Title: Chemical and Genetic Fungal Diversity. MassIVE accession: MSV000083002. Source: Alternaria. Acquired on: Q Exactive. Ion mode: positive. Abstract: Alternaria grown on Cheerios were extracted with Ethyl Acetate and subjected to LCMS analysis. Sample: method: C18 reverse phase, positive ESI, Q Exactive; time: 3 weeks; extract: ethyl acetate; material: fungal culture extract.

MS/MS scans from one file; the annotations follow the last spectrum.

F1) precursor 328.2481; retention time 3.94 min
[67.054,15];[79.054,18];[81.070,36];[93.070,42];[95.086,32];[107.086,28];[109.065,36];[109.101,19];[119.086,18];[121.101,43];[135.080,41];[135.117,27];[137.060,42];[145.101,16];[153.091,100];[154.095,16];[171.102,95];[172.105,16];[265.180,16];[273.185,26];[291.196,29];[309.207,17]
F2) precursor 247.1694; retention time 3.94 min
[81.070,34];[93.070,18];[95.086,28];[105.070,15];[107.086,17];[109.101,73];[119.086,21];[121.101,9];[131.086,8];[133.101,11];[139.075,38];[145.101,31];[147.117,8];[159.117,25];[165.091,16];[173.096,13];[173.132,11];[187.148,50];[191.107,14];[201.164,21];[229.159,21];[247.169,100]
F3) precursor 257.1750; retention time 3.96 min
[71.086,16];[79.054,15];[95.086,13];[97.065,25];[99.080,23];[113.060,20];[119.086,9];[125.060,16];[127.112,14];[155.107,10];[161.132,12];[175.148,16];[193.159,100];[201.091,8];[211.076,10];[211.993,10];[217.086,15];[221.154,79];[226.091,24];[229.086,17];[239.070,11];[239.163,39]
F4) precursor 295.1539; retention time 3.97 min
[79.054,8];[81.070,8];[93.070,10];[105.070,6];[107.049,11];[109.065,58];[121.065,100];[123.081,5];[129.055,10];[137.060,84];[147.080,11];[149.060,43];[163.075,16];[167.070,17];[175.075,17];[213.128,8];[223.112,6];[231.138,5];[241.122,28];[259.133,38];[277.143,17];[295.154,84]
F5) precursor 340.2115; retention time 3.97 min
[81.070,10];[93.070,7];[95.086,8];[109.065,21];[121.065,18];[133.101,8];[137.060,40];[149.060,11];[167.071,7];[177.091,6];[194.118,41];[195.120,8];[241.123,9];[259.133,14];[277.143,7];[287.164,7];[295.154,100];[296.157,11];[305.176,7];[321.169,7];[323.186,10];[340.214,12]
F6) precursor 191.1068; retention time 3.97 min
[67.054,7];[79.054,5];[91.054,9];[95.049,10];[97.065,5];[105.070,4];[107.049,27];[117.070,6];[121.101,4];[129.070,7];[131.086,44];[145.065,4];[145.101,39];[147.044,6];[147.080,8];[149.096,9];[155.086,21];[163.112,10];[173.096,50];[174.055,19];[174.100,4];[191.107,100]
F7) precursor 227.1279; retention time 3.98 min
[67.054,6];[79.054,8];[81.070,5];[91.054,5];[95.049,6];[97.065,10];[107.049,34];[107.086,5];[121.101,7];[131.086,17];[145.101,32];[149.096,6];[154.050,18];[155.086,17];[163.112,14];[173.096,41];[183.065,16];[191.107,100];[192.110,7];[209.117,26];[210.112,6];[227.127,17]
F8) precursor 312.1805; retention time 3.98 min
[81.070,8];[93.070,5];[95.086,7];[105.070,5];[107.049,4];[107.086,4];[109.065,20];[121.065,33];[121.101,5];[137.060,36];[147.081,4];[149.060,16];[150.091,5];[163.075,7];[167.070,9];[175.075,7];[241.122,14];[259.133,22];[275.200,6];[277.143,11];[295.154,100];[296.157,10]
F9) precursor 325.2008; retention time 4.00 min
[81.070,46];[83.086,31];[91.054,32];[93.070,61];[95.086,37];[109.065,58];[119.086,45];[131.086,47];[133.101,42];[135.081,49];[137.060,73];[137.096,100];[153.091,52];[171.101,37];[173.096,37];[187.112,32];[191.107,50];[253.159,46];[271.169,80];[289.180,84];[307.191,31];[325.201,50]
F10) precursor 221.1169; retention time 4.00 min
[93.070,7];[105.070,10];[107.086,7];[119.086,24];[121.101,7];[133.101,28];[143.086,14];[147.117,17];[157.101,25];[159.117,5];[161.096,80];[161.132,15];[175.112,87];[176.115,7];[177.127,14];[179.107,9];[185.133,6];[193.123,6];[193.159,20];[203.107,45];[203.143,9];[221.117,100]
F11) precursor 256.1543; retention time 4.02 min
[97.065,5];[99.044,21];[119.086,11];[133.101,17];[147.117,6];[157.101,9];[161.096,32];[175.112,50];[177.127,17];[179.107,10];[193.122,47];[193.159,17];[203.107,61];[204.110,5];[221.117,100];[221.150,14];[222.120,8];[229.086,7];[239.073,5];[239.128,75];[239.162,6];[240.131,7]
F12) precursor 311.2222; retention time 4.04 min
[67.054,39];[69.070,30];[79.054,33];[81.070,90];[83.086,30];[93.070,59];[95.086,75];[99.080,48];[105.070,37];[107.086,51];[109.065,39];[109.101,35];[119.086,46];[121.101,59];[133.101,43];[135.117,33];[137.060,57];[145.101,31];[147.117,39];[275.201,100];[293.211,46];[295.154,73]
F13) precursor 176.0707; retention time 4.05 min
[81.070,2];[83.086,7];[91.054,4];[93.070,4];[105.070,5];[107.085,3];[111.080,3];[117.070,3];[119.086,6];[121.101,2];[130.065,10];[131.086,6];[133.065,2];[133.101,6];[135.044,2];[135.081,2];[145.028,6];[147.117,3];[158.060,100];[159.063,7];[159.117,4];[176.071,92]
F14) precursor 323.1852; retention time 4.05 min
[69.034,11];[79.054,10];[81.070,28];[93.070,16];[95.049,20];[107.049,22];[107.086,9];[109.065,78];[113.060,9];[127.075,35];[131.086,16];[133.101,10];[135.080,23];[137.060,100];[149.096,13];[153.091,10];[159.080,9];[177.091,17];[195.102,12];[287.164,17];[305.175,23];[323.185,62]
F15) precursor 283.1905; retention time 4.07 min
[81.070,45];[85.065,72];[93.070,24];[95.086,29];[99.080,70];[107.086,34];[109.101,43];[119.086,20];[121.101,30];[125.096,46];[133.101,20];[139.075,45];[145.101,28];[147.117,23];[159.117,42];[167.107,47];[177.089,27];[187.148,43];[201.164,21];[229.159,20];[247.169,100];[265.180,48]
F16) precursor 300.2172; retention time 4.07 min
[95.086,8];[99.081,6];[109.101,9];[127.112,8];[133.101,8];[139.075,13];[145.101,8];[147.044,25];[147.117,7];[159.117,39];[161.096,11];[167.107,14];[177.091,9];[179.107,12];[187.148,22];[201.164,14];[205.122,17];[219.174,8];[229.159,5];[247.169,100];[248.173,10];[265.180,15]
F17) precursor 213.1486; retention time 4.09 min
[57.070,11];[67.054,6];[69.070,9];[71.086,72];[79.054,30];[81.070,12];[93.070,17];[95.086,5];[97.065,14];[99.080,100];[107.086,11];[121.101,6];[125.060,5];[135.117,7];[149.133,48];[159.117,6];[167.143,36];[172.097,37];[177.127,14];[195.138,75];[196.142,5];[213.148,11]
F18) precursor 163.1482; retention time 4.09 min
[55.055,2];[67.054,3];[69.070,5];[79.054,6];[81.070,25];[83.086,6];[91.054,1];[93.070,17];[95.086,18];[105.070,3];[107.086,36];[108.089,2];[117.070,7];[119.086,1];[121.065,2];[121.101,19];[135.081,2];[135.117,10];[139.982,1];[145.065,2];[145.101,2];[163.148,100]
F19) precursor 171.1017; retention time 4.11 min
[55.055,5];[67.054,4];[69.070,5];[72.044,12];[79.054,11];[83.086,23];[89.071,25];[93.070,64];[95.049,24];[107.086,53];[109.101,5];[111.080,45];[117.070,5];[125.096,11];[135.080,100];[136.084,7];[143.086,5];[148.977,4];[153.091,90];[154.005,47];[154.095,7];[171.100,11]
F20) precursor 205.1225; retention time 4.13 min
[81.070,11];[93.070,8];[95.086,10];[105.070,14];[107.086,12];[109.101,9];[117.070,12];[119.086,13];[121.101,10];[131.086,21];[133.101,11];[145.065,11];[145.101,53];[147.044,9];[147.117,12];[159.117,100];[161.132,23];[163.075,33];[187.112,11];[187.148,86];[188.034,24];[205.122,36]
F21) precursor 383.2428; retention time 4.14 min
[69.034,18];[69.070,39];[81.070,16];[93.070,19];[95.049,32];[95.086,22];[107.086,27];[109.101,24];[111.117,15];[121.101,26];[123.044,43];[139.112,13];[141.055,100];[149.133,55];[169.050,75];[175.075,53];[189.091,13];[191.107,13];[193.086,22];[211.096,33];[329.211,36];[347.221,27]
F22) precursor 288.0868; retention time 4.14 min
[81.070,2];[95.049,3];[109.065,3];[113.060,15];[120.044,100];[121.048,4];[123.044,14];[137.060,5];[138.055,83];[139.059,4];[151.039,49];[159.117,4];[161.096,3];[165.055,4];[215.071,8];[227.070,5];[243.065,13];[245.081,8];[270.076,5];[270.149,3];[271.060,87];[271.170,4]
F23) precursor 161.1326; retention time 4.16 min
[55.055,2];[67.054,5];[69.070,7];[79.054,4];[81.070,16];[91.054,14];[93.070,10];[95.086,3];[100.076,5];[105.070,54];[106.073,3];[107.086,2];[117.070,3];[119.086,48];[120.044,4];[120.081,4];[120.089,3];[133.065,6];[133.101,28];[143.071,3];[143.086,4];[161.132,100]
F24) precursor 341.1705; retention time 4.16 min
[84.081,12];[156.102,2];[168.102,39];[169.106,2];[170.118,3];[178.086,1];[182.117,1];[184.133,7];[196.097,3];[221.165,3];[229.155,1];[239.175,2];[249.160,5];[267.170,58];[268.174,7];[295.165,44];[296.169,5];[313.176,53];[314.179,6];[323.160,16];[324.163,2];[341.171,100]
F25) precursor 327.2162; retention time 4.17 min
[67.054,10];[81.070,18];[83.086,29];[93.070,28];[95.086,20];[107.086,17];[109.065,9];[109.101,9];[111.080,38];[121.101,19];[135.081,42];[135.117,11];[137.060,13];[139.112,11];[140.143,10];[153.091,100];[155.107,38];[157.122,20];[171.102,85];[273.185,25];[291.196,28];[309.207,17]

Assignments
F1 (328.2481): C18H34NO4+; most likely C18H30O4 as [M+NH4]+. No structure assigned.
Peaks:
265.180: C16H25O3+ (C2H9NO lost)
171.102: C9H15O3+
153.091: C9H13O2+
145.101: C11H13+
137.060: C8H9O2+
135.117: C10H15+
135.080: C9H11O+
119.086: C9H11+
109.101: C8H13+
109.065: C7H9O+
107.086: C8H11+
95.086: C7H11+
93.070: C7H9+
81.070: C6H9+
79.054: C6H7+
67.054: C5H7+
F2 (247.1694): The ion is C16H23O2+.
Peaks:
247.169: precursor
229.159: C16H21O+ (H2O lost)
201.164: C15H21+ (CH2O2 lost)
191.107: C12H15O2+ (C4H8 lost)
187.148: C14H19+ (C2H4O2 lost)
173.132: C13H17+ (C3H6O2 lost)
173.096: C12H13O+ (C4H10O lost)
165.091: C10H13O2+ (C6H10 lost)
159.117: C12H15+ (C4H8O2 lost)
147.117: C11H15+
145.101: C11H13+
139.075: C8H11O2+
131.086: C10H11+
119.086: C9H11+
109.101: C8H13+
107.086: C8H11+
105.070: C8H9+
95.086: C7H11+
93.070: C7H9+
81.070: C6H9+
F3 (257.1750): The ion is C14H25O4+.
Peaks:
239.163: C14H23O3+ (H2O lost)
221.154: C14H21O2+ (2 H2O lost)
193.159: C13H21O+ (CH2O2 + H2O lost)
175.148: C13H19+ (CH6O4 lost)
161.132: C12H17+ (C2H8O4 lost)
155.107: C9H15O2+
127.112: C8H15O+
125.060: C7H9O2+
119.086: C9H11+
113.060: C6H9O2+
99.080: C6H11O+
97.065: C6H9O+
95.086: C7H11+
79.054: C6H7+
71.086: C5H11+
F4 (295.1539): The ion is C16H23O5+.
Peaks:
295.154: precursor
277.143: C16H21O4+ (H2O lost)
259.133: C16H19O3+ (2 H2O lost)
241.122: C16H17O2+ (3 H2O lost)
231.138: C15H19O2+ (CH2O2 + H2O lost)
223.112: C16H15O+ (H8O4 lost)
213.128: C15H17O+ (CH6O4 lost)
175.075: C11H11O2+
167.070: C9H11O3+
163.075: C10H11O2+
149.060: C9H9O2+
147.080: C10H11O+
137.060: C8H9O2+
129.055: C6H9O3+
123.081: C8H11O+
121.065: C8H9O+
109.065: C7H9O+
107.049: C7H7O+
105.070: C8H9+
93.070: C7H9+
81.070: C6H9+
79.054: C6H7+
F5 (340.2115): Best ion formula, uncertain: C18H30NO5+.
Peaks:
340.214: precursor
323.186: C18H27O5+ (NH3 lost)
305.176: C18H25O4+ (H2O + NH3 lost)
295.154: C16H23O5+ (C2H7N lost)
287.164: C18H23O3+ (2 H2O + NH3 lost)
277.143: C16H21O4+ (C2H9NO lost)
259.133: C16H19O3+ (C2H11NO2 lost)
241.123: C16H17O2+ (C2H13NO3 lost)
194.118: C11H16NO2+
177.091: C11H13O2+
167.071: C9H11O3+
149.060: C9H9O2+
137.060: C8H9O2+
121.065: C8H9O+
109.065: C7H9O+
95.086: C7H11+
93.070: C7H9+
81.070: C6H9+
F6 (191.1068): The ion is C12H15O2+. Co-elutes with F7, which gives this ion as a fragment: possibly formed in the source.
Peaks:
191.107: precursor
173.096: C12H13O+ (H2O lost)
163.112: C11H15O+ (CO lost)
155.086: C12H11+ (2 H2O lost)
149.096: C10H13O+ (C2H2O lost)
147.080: C10H11O+ (C2H4O lost)
147.044: C9H7O2+ (C3H8 lost)
145.101: C11H13+ (CH2O2 lost)
145.065: C10H9O+ (C2H6O lost)
131.086: C10H11+ (C2H4O2 lost)
129.070: C10H9+ (C2H6O2 lost)
117.070: C9H9+ (C3H6O2 lost)
107.049: C7H7O+ (C5H8O lost)
105.070: C8H9+ (C4H6O2 lost)
97.065: C6H9O+ (C6H6O lost)
95.049: C6H7O+ (C6H8O lost)
91.054: C7H7+
79.054: C6H7+
67.054: C5H7+
F7 (227.1279): The ion is C12H19O4+.
Peaks:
227.127: precursor
209.117: C12H17O3+ (H2O lost)
191.107: C12H15O2+ (2 H2O lost)
183.065: C9H11O4+ (C3H8 lost)
173.096: C12H13O+ (3 H2O lost)
163.112: C11H15O+ (CH2O2 + H2O lost)
155.086: C12H11+ (H8O4 lost)
149.096: C10H13O+ (C2H6O3 lost)
145.101: C11H13+ (CH6O4 lost)
131.086: C10H11+ (C2H8O4 lost)
107.086: C8H11+
107.049: C7H7O+
97.065: C6H9O+
95.049: C6H7O+
91.054: C7H7+
81.070: C6H9+
79.054: C6H7+
67.054: C5H7+
F8 (312.1805): C16H26NO5+; most likely C16H22O5 as [M+NH4]+. No structure assigned.
Peaks:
295.154: C16H23O5+ (NH3 lost)
277.143: C16H21O4+ (H2O + NH3 lost)
259.133: C16H19O3+ (2 H2O + NH3 lost)
241.122: C16H17O2+ (H9NO3 lost)
167.070: C9H11O3+
163.075: C10H11O2+
150.091: C9H12NO+
149.060: C9H9O2+
147.081: C10H11O+
137.060: C8H9O2+
121.065: C8H9O+
109.065: C7H9O+
107.086: C8H11+
107.049: C7H7O+
105.070: C8H9+
95.086: C7H11+
93.070: C7H9+
81.070: C6H9+
F9 (325.2008): The ion is C18H29O5+.
Peaks:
325.201: precursor
307.191: C18H27O4+ (H2O lost)
289.180: C18H25O3+ (2 H2O lost)
271.169: C18H23O2+ (3 H2O lost)
253.159: C18H21O+ (H8O4 lost)
191.107: C12H15O2+
173.096: C12H13O+
171.101: C9H15O3+
153.091: C9H13O2+
137.096: C9H13O+
137.060: C8H9O2+
135.081: C9H11O+
131.086: C10H11+
119.086: C9H11+
109.065: C7H9O+
95.086: C7H11+
93.070: C7H9+
91.054: C7H7+
83.086: C6H11+
81.070: C6H9+
F10 (221.1169): The ion is C13H17O3+.
Peaks:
221.117: precursor
203.107: C13H15O2+ (H2O lost)
193.123: C12H17O2+ (CO lost)
179.107: C11H15O2+ (C2H2O lost)
177.127: C12H17O+ (CO2 lost)
175.112: C12H15O+ (CH2O2 lost)
161.096: C11H13O+ (C2H4O2 lost)
159.117: C12H15+ (CH2O3 lost)
157.101: C12H13+ (CH2O2 + H2O lost)
147.117: C11H15+ (C2H2O3 lost)
143.086: C11H11+ (C2H6O3 lost)
119.086: C9H11+
107.086: C8H11+
105.070: C8H9+
93.070: C7H9+
F11 (256.1543): C13H22NO4+; most likely C13H18O4 as [M+NH4]+. No structure assigned.
Structure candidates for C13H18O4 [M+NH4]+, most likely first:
CC12CCC(O)(CC=CC3CC(=O)OC3C1)O2 6%
CC12CCC(=O)C(CCC(=O)O)C1CCC2=O 5%
not listed 89%
Peaks:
239.128: C13H19O4+ (NH3 lost)
221.117: C13H17O3+ (H2O + NH3 lost)
203.107: C13H15O2+ (2 H2O + NH3 lost)
193.122: C12H17O2+ (CH5NO2 lost)
179.107: C11H15O2+ (C2H7NO2 lost)
177.127: C12H17O+ (CH5NO3 lost)
175.112: C12H15O+ (CH7NO3 lost)
161.096: C11H13O+ (C2H9NO3 lost)
157.101: C12H13+ (CH9NO4 lost)
147.117: C11H15+
119.086: C9H11+
99.044: C5H7O2+
97.065: C6H9O+
F12 (311.2222): The ion is C18H31O4+.
Peaks:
293.211: C18H29O3+ (H2O lost)
275.201: C18H27O2+ (2 H2O lost)
147.117: C11H15+
145.101: C11H13+
137.060: C8H9O2+
135.117: C10H15+
119.086: C9H11+
109.101: C8H13+
109.065: C7H9O+
107.086: C8H11+
105.070: C8H9+
99.080: C6H11O+
95.086: C7H11+
93.070: C7H9+
83.086: C6H11+
81.070: C6H9+
79.054: C6H7+
69.070: C5H9+
67.054: C5H7+
F13 (176.0707): C10H10NO2+; most likely C10H9NO2 as [M+H]+. No structure assigned.
Peaks:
176.071: precursor
158.060: C10H8NO+ (H2O lost)
145.028: C9H5O2+ (CH5N lost)
130.065: C9H8N+ (CH2O2 lost)
105.070: C8H9+ (C2HNO2 lost)
F14 (323.1852): The ion is C18H27O5+.
Peaks:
323.185: precursor
305.175: C18H25O4+ (H2O lost)
287.164: C18H23O3+ (2 H2O lost)
195.102: C11H15O3+
177.091: C11H13O2+
159.080: C11H11O+
153.091: C9H13O2+
149.096: C10H13O+
137.060: C8H9O2+
135.080: C9H11O+
131.086: C10H11+
127.075: C7H11O2+
113.060: C6H9O2+
109.065: C7H9O+
107.086: C8H11+
107.049: C7H7O+
95.049: C6H7O+
93.070: C7H9+
81.070: C6H9+
79.054: C6H7+
69.034: C4H5O+
F15 (283.1905): The ion is C16H27O4+.
Peaks:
265.180: C16H25O3+ (H2O lost)
247.169: C16H23O2+ (2 H2O lost)
229.159: C16H21O+ (3 H2O lost)
201.164: C15H21+ (CH6O4 lost)
187.148: C14H19+ (C2H8O4 lost)
167.107: C10H15O2+
147.117: C11H15+
145.101: C11H13+
139.075: C8H11O2+
125.096: C8H13O+
119.086: C9H11+
109.101: C8H13+
107.086: C8H11+
99.080: C6H11O+
95.086: C7H11+
93.070: C7H9+
85.065: C5H9O+
81.070: C6H9+
F16 (300.2172): C16H30NO4+; most likely C16H26O4 as [M+NH4]+. No structure assigned.
Structure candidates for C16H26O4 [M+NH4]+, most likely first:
CC12CCC3C(C)(C)C(O)CC(O)C3(C)C1CC(=O)O2 11%
CC12CC(O)C3C(C)(C)C(O)CCC3(C)C1CC(=O)O2 6%
not listed 83%
Peaks:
265.180: C16H25O3+ (H2O + NH3 lost)
247.169: C16H23O2+ (2 H2O + NH3 lost)
229.159: C16H21O+ (H9NO3 lost)
219.174: C15H23O+ (CH7NO3 lost)
205.122: C13H17O2+ (C3H13NO2 lost)
201.164: C15H21+ (CH9NO4 lost)
187.148: C14H19+
167.107: C10H15O2+
161.096: C11H13O+
159.117: C12H15+
147.117: C11H15+
147.044: C9H7O2+
145.101: C11H13+
139.075: C8H11O2+
127.112: C8H15O+
109.101: C8H13+
99.081: C6H11O+
95.086: C7H11+
F17 (213.1486): C12H21O3+; most likely C12H20O3 as [M+H]+. No structure assigned.
Peaks:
213.148: precursor
195.138: C12H19O2+ (H2O lost)
177.127: C12H17O+ (2 H2O lost)
167.143: C11H19O+ (CH2O2 lost)
159.117: C12H15+ (3 H2O lost)
149.133: C11H17+ (CH2O2 + H2O lost)
135.117: C10H15+ (C2H6O3 lost)
125.060: C7H9O2+ (C5H12O lost)
107.086: C8H11+
99.080: C6H11O+
97.065: C6H9O+
95.086: C7H11+
93.070: C7H9+
81.070: C6H9+
79.054: C6H7+
71.086: C5H11+
69.070: C5H9+
67.054: C5H7+
57.070: C4H9+
F18 (163.1482): The ion is C12H19+.
Peaks:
163.148: precursor
135.117: C10H15+ (C2H4 lost)
107.086: C8H11+ (C4H8 lost)
105.070: C8H9+ (C4H10 lost)
95.086: C7H11+ (C5H8 lost)
93.070: C7H9+ (C5H10 lost)
83.086: C6H11+ (C6H8 lost)
81.070: C6H9+ (C6H10 lost)
79.054: C6H7+ (C6H12 lost)
69.070: C5H9+ (C7H10 lost)
67.054: C5H7+ (C7H12 lost)
55.055: C4H7+
F19 (171.1017): C9H15O3+; most likely C9H14O3 as [M+H]+. No structure assigned.
Structure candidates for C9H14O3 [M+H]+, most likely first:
5-(4-oxopentyl)oxolan-2-one, CC(=O)CCCC1CCC(=O)O1 7%
6-(3-oxobutyl)oxan-2-one, CC(=O)CCC1CCCC(=O)O1 7%
not listed 86%
Peaks:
171.100: precursor
153.091: C9H13O2+ (H2O lost)
135.080: C9H11O+ (2 H2O lost)
125.096: C8H13O+ (CH2O2 lost)
117.070: C9H9+ (3 H2O lost)
111.080: C7H11O+ (C2H4O2 lost)
109.101: C8H13+ (CH2O3 lost)
107.086: C8H11+ (CH2O2 + H2O lost)
95.049: C6H7O+ (C3H8O2 lost)
93.070: C7H9+ (C2H6O3 lost)
83.086: C6H11+ (C3H4O3 lost)
79.054: C6H7+ (C3H8O3 lost)
69.070: C5H9+
67.054: C5H7+
55.055: C4H7+
F20 (205.1225): The ion is C13H17O2+. Co-elutes with F16, which gives this ion as a fragment: possibly formed in the source.
Peaks:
205.122: precursor
187.112: C13H15O+ (H2O lost)
163.075: C10H11O2+ (C3H6 lost)
161.132: C12H17+ (CO2 lost)
159.117: C12H15+ (CH2O2 lost)
147.117: C11H15+ (C2H2O2 lost)
147.044: C9H7O2+ (C4H10 lost)
145.101: C11H13+ (C2H4O2 lost)
145.065: C10H9O+ (C3H8O lost)
131.086: C10H11+ (C3H6O2 lost)
119.086: C9H11+ (C4H6O2 lost)
117.070: C9H9+ (C4H8O2 lost)
109.101: C8H13+ (C5H4O2 lost)
107.086: C8H11+ (C5H6O2 lost)
105.070: C8H9+
95.086: C7H11+
93.070: C7H9+
81.070: C6H9+
F21 (383.2428): C21H35O6+; most likely C21H34O6 as [M+H]+. No structure assigned.
Peaks:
347.221: C21H31O4+ (2 H2O lost)
329.211: C21H29O3+ (3 H2O lost)
211.096: C11H15O4+
193.086: C11H13O3+
191.107: C12H15O2+
189.091: C12H13O2+
175.075: C11H11O2+
169.050: C8H9O4+
149.133: C11H17+
141.055: C7H9O3+
139.112: C9H15O+
123.044: C7H7O2+
111.117: C8H15+
109.101: C8H13+
107.086: C8H11+
95.086: C7H11+
95.049: C6H7O+
93.070: C7H9+
81.070: C6H9+
69.070: C5H9+
69.034: C4H5O+
F22 (288.0868): The ion is C15H14NO5+.
Peaks:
271.060: C15H11O5+ (NH3 lost)
270.076: C15H12NO4+ (H2O lost)
245.081: C14H13O4+ (HNCO lost)
243.065: C14H11O4+ (CH3NO lost)
227.070: C14H11O3+ (CH3NO2 lost)
215.071: C13H11O3+ (C2H3NO2 lost)
165.055: C9H9O3+
151.039: C8H7O3+
138.055: C7H8NO2+
137.060: C8H9O2+
123.044: C7H7O2+
120.044: C7H6NO+
113.060: C6H9O2+
F23 (161.1326): The ion is C12H17+.
Peaks:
161.132: precursor
119.086: C9H11+ (C3H6 lost)
117.070: C9H9+ (C3H8 lost)
107.086: C8H11+ (C4H6 lost)
105.070: C8H9+ (C4H8 lost)
95.086: C7H11+ (C5H6 lost)
93.070: C7H9+ (C5H8 lost)
91.054: C7H7+ (C5H10 lost)
81.070: C6H9+ (C6H8 lost)
79.054: C6H7+ (C6H10 lost)
69.070: C5H9+ (C7H8 lost)
67.054: C5H7+ (C7H10 lost)
F24 (341.1705): C16H25N2O6+; most likely C16H24N2O6 as [M+H]+. No structure assigned.
Peaks:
341.171: precursor
323.160: C16H23N2O5+ (H2O lost)
313.176: C15H25N2O5+ (CO lost)
295.165: C15H23N2O4+ (CH2O2 lost)
267.170: C14H23N2O3+ (C2H2O3 lost)
249.160: C14H21N2O2+ (C2H4O4 lost)
221.165: C13H21N2O+
196.097: C10H14NO3+
184.133: C10H18NO2+
170.118: C9H16NO2+
168.102: C9H14NO2+
84.081: C5H10N+
F25 (327.2162): The ion is C18H31O5+.
Peaks:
291.196: C18H27O3+ (2 H2O lost)
273.185: C18H25O2+ (3 H2O lost)
171.102: C9H15O3+
157.122: C9H17O2+
155.107: C9H15O2+
153.091: C9H13O2+
139.112: C9H15O+
137.060: C8H9O2+
135.117: C10H15+
135.081: C9H11O+
111.080: C7H11O+
109.101: C8H13+
109.065: C7H9O+
107.086: C8H11+
95.086: C7H11+
93.070: C7H9+
83.086: C6H11+
81.070: C6H9+
67.054: C5H7+
